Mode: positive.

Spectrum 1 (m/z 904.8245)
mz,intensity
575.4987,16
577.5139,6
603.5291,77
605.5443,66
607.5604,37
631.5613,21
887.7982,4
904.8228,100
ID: Lipid: TG 54:2 (C57H106O6, [M+NH4]+). Retention 10.8 min.
Fragment ions: 575.4987 C37H67O4+; 577.5139 C37H69O4+; 603.5291 C39H71O4+; 605.5443 C39H73O4+; 607.5604 C39H75O4+; 631.5613 C41H75O4+; 887.7982 C57H107O6+; 904.8228 precursor

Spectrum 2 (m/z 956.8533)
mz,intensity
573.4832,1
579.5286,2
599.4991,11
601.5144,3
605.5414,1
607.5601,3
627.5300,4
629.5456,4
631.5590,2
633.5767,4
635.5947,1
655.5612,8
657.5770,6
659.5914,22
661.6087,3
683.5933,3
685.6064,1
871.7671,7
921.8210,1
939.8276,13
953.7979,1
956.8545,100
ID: triacylglycerol; TG 58:4; C61H110O6; [M+NH4]+. Only the total of carbons and double bonds is known. Retention 10.9 min.
Fragment ions: 573.4832 C37H65O4+; 579.5286 C37H71O4+; 599.4991 C39H67O4+; 601.5144 C39H69O4+; 607.5601 C39H75O4+; 627.5300 C41H71O4+; 629.5456 C41H73O4+; 631.5590 C41H75O4+; 633.5767 C41H77O4+; 635.5947 C41H79O4+; 655.5612 C43H75O4+; 657.5770 C43H77O4+; 659.5914 C43H79O4+; 661.6087 C43H81O4+; 683.5933 C45H79O4+; 871.7671 C56H103O6+; 921.8210 C61H109O5+; 939.8276 C61H111O6+; 956.8545 precursor

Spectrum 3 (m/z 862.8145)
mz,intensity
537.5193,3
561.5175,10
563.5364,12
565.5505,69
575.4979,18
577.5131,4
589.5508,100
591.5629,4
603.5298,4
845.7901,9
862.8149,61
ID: Tentative: TG O-52:2 (C55H104O5, [M+NH4]+). Class: ether triacylglycerol. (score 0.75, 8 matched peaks). Retention 11.0 min.
Fragment ions: 563.5364 C37H71O3+; 577.5131 C37H69O4+; 589.5508 C39H73O3+; 862.8149 precursor

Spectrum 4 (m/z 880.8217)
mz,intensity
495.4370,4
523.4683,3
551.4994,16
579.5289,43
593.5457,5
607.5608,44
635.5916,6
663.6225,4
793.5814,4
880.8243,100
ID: Lipid: TG 52:0 (C55H106O6, [M+NH4]+). Retention 11.0 min.
Fragment ions: 495.4370 C31H59O4+; 523.4683 C33H63O4+; 551.4994 C35H67O4+; 579.5289 C37H71O4+; 593.5457 C38H73O4+; 607.5608 C39H75O4+; 635.5916 C41H79O4+; 663.6225 C43H83O4+; 880.8243 precursor

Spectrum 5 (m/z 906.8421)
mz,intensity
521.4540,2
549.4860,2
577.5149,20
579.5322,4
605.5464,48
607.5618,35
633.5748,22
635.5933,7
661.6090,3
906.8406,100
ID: Lipid: TG 54:1 (C57H108O6, [M+NH4]+). Retention 11.0 min.
Fragment ions: 549.4860 C35H65O4+; 577.5149 C37H69O4+; 579.5322 C37H71O4+; 605.5464 C39H73O4+; 607.5618 C39H75O4+; 633.5748 C41H77O4+; 635.5933 C41H79O4+; 661.6090 C43H81O4+; 906.8406 precursor

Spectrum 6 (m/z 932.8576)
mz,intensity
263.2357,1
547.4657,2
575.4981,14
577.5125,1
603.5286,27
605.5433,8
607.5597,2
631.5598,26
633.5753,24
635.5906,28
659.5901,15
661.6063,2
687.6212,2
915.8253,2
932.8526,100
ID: Level 3: TG 56:2 | C59H110O6 | [M+NH4]+. Retention 11.0 min.
Fragment ions: 575.4981 C37H67O4+; 603.5286 C39H71O4+; 607.5597 C39H75O4+; 631.5598 C41H75O4+; 633.5753 C41H77O4+; 635.5906 C41H79O4+; 659.5901 C43H79O4+; 661.6063 C43H81O4+; 687.6212 C45H83O4+; 932.8526 precursor

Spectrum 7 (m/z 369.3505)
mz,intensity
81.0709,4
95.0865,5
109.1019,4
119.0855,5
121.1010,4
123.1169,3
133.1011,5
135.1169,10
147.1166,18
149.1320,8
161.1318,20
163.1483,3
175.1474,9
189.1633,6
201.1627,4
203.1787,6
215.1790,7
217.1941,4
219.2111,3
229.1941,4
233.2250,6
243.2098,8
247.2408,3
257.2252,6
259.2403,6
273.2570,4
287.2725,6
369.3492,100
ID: Composition C27H45+; not identified further. Class: Steroids and steroid derivatives. Estimated probability 1.00. Retention 11.1 min.
Fragment ions: 81.0709 C6H9+; 95.0865 C7H11+; 109.1019 C8H13+; 119.0855 C9H11+; 121.1010 C9H13+; 123.1169 C9H15+; 133.1011 C10H13+; 135.1169 C10H15+; 147.1166 C11H15+; 149.1320 C11H17+; 161.1318 C12H17+; 163.1483 C12H19+; 175.1474 C13H19+; 189.1633 C14H21+; 201.1627 C15H21+; 203.1787 C15H23+; 215.1790 C16H23+; 217.1941 C16H25+; 219.2111 C16H27+; 229.1941 C17H25+; 233.2250 C17H29+; 243.2098 C18H27+; 247.2408 C18H31+; 257.2252 C19H29+; 259.2403 C19H31+; 273.2570 C20H33+; 287.2725 C21H35+; 369.3492 precursor

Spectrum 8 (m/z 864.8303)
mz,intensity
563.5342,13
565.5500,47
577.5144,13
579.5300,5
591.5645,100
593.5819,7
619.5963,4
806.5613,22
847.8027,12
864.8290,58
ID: Ion formula probably C55H110NO5+. Retention 11.2 min.
Fragment ions: 563.5342 C37H71O3+; 565.5500 C37H73O3+; 579.5300 C37H71O4+; 591.5645 C39H75O3+; 593.5819 C39H77O3+; 847.8027 C55H107O5+; 864.8290 precursor

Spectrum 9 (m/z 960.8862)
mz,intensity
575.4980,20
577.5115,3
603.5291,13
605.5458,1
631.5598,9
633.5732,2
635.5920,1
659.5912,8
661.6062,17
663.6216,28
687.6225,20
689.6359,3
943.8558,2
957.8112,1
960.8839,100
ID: triacylglycerol; TG 58:2; C61H114O6; [M+NH4]+. Retention 11.3 min.
Fragment ions: 575.4980 C37H67O4+; 603.5291 C39H71O4+; 631.5598 C41H75O4+; 635.5920 C41H79O4+; 659.5912 C43H79O4+; 661.6062 C43H81O4+; 663.6216 C43H83O4+; 687.6225 C45H83O4+; 960.8839 precursor

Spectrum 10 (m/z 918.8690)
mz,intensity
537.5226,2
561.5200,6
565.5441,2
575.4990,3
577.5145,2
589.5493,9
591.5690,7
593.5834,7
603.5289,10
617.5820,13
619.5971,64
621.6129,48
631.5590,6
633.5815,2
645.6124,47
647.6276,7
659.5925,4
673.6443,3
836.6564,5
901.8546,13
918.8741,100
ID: Ion formula probably C59H116NO5+. Retention 11.4 min.
Fragment ions: 561.5200 C37H69O3+; 589.5493 C39H73O3+; 591.5690 C39H75O3+; 593.5834 C39H77O3+; 617.5820 C41H77O3+; 619.5971 C41H79O3+; 621.6129 C41H81O3+; 645.6124 C43H81O3+; 647.6276 C43H83O3+; 673.6443 C45H85O3+; 901.8546 C59H113O5+; 918.8741 precursor

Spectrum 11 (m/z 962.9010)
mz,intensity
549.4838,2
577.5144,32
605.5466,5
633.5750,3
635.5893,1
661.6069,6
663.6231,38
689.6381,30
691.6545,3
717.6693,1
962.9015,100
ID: Level 3: TG 58:1 | C61H116O6 | [M+NH4]+. Retention 11.5 min.
Fragment ions: 549.4838 C35H65O4+; 577.5144 C37H69O4+; 605.5466 C39H73O4+; 633.5750 C41H77O4+; 661.6069 C43H81O4+; 663.6231 C43H83O4+; 689.6381 C45H85O4+; 691.6545 C45H87O4+; 962.9015 precursor

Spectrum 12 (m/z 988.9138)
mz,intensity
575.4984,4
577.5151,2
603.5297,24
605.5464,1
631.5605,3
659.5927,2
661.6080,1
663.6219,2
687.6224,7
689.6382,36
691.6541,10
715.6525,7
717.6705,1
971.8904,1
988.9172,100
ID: triacylglycerol; TG 60:2; C63H118O6; [M+NH4]+. Retention 11.5 min.
Fragment ions: 575.4984 C37H67O4+; 577.5151 C37H69O4+; 603.5297 C39H71O4+; 631.5605 C41H75O4+; 659.5927 C43H79O4+; 663.6219 C43H83O4+; 687.6224 C45H83O4+; 689.6382 C45H85O4+; 691.6541 C45H87O4+; 715.6525 C47H87O4+; 717.6705 C47H89O4+; 971.8904 C63H119O6+; 988.9172 precursor

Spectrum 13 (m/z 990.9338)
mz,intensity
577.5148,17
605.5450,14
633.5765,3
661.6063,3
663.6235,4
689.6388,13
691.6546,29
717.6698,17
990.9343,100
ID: triacylglycerol; TG 60:1; C63H120O6; [M+NH4]+. Retention 11.8 min.
Fragment ions: 577.5148 C37H69O4+; 605.5450 C39H73O4+; 633.5765 C41H77O4+; 661.6063 C43H81O4+; 663.6235 C43H83O4+; 689.6388 C45H85O4+; 691.6546 C45H87O4+; 717.6698 C47H89O4+; 990.9343 precursor

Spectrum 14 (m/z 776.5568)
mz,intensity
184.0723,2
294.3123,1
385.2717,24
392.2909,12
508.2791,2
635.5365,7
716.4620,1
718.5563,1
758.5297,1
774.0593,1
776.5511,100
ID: Composition C45H79NO7P+; not identified further. Class: Glycerophospholipids. Estimated probability 1.00. Retention 12.1 min.
Fragment ions: 508.2791 C27H43NO6P+; 776.5511 precursor

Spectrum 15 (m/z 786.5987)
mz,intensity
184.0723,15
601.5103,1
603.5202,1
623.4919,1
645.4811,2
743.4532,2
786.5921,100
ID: Fragments are those of a phosphatidylcholine. Mass fits PC 36:2, C44H84NO8P, as [M+H]+. Sum composition; the individual chains are not resolved. Retention 15.6 min.
Fragment ions: 645.4811 C36H70O7P+; 786.5921 precursor

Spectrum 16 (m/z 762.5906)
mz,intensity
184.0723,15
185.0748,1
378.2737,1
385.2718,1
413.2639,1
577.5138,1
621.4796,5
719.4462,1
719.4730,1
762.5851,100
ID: [M+H]+ of PC 34:0, C42H84NO8P (rule-based lipid annotation). Sum composition; the individual chains are not resolved. Retention 16.0 min.
Fragment ions: 413.2639 C19H42O7P+; 577.5138 C37H69O4+; 621.4796 C34H70O7P+

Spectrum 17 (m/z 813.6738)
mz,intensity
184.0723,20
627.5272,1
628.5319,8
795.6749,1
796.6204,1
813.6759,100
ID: Level 3: SM 42:2;O2 | C47H93N2O6P | [M+H]+. Retention 17.1 min.
Fragment ions: 795.6749 C47H92N2O5P+; 813.6759 precursor

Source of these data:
Organism or sample type: Mus musculus
Material: kidney
Health: control
Enos background: +/+
Genotype: db/m
Data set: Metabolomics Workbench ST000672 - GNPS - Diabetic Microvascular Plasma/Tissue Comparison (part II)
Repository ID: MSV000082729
